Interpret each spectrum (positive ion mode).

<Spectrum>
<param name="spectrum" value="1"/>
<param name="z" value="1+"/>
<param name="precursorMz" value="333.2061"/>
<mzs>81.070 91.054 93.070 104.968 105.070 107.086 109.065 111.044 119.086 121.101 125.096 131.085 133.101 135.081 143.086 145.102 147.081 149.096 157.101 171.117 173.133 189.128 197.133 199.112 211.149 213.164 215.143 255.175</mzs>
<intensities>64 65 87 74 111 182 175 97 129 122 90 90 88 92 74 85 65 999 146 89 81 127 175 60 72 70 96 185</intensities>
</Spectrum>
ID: Unknown. Elutes at 9.7 min.

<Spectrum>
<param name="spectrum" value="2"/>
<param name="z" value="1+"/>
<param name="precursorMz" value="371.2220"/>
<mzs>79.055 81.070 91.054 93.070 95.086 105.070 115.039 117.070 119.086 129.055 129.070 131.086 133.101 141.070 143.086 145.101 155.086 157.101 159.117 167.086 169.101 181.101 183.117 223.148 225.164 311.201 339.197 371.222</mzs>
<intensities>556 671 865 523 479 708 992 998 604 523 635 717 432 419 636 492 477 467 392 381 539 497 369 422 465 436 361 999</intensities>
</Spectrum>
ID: The ion is C23H31O4+. Estimated probability 0.99. Elutes at 10.4 min.

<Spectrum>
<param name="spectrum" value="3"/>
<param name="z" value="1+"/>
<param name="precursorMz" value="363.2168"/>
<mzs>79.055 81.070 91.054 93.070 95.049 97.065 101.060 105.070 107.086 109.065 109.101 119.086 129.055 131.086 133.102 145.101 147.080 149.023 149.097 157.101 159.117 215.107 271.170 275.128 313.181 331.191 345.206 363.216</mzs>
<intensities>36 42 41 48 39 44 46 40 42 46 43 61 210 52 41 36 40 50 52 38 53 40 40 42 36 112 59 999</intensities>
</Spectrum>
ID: Ion C21H31O5+, likely [M+H]+ of C21H30O5; structure open. Estimated probability 0.81. Elutes at 9.5 min.

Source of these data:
Source given for the study: Ocean Environmental Samples
Mass spectrometer: Q Exactive
Study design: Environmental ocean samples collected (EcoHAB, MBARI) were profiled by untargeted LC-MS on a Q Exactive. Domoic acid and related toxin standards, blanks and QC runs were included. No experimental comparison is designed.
Run details: method: Q Exactive
Data set: 220420 EcoHABMBARI0421 EnvMetabOrbi
Tags: Ocean
MassIVE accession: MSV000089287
